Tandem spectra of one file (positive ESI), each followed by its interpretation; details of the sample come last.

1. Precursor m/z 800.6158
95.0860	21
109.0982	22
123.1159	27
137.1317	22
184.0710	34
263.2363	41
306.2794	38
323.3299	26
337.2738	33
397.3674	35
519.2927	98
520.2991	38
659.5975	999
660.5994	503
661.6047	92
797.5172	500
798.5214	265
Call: phosphatidylethanolamine; PE 40:2; C45H86NO8P; [M+H]+. Eluted at 10.1 min.
Assigned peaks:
  263.2363: C18H31O+
  659.5975: C43H79O4+
  660.5994: C39H83NO4P+

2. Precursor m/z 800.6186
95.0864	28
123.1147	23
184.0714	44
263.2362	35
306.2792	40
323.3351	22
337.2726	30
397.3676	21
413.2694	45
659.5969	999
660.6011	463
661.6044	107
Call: Fragments are those of a phosphatidylethanolamine. Mass fits PE 40:2, C45H86NO8P, as [M+H]+. Eluted at 9.7 min.
Assigned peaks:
  659.5969: C43H79O4+

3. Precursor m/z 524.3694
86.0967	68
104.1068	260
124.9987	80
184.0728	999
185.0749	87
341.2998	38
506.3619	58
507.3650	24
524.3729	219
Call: lysophosphatidylcholine; LPC 18:0; C26H54NO7P; [M+H]+. Eluted at 7.6 min.
Assigned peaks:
  86.0967: C5H12N+
  104.1068: C5H14NO+
  124.9987: C2H6O4P+
  184.0728: C5H15NO4P+
  524.3729: C26H55NO7P+ (precursor)

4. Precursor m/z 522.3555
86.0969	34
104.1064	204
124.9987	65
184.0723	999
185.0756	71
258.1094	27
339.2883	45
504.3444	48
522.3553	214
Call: Level 3: LPC 18:1 | C26H52NO7P | [M+H]+. Eluted at 7.2 min.
Assigned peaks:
  104.1064: C5H14NO+
  124.9987: C2H6O4P+
  184.0723: C5H15NO4P+
  339.2883: C21H39O3+
  504.3444: C26H51NO6P+ loss of H2O
  522.3553: C26H53NO7P+ (precursor)

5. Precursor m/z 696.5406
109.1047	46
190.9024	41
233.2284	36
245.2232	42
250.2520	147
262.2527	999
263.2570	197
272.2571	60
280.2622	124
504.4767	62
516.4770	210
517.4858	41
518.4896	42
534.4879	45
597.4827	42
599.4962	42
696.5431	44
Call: Ion C40H74NO8+, likely [M+H]+ of C40H73NO8; structure open. (p = 0.99). Eluted at 10.0 min.
Assigned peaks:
  250.2520: C17H32N+
  262.2527: C18H32N+
  272.2571: C16H34NO2+
  280.2622: C18H34NO+
  504.4767: C33H62NO2+
  516.4770: C34H62NO2+
  518.4896: C34H64NO2+
  534.4879: C34H64NO3+
  597.4827: C39H65O4+ loss of CH9NO4
  696.5431: C40H74NO8+ (precursor)

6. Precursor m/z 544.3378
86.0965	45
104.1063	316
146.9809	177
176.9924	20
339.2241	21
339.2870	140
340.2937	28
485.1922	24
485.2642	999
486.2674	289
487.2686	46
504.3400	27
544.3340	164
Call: Level 3: C26H52NO7P | [M+Na]+ | LPC 18:1 or isomer. Eluted at 7.2 min.
Assigned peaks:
  86.0965: C5H12N+
  104.1063: C5H14NO+
  146.9809: C2H5NaO4P+
  485.2642: C23H43NaO7P+ loss of C3H9N
  544.3340: C26H52NNaO7P+ (precursor)

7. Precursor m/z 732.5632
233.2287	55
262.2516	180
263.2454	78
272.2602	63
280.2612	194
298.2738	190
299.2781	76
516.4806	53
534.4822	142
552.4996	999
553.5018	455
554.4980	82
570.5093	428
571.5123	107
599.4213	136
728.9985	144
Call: Ion C40H78NO10+, likely [M+H]+ of C40H77NO10; structure open. (p = 0.97). Eluted at 9.6 min.
Assigned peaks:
  262.2516: C18H32N+
  280.2612: C18H34NO+
  298.2738: C18H36NO2+
  534.4822: C34H64NO3+
  552.4996: C34H66NO4+
  570.5093: C34H68NO5+

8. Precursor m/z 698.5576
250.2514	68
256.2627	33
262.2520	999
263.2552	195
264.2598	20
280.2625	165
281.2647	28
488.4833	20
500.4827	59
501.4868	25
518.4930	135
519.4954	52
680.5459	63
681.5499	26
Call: Ion C40H76NO8+, likely [M+H]+ of C40H75NO8; structure open. (p = 0.99). Eluted at 10.2 min.
Assigned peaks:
  250.2514: C17H32N+
  262.2520: C18H32N+
  280.2625: C18H34NO+
  500.4827: C34H62NO+
  518.4930: C34H64NO2+
  680.5459: C40H74NO7+ loss of H2O

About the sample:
Source given for the study: food metagenome
Instrument: maXis
Study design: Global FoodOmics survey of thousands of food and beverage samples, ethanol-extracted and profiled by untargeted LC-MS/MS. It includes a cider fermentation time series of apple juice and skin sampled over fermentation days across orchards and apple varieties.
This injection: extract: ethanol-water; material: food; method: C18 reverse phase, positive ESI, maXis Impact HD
Title: GFOP - Food - Plate1-26;28
Tags: Food, Global FoodOmics, GFOP, Beverage
Accession: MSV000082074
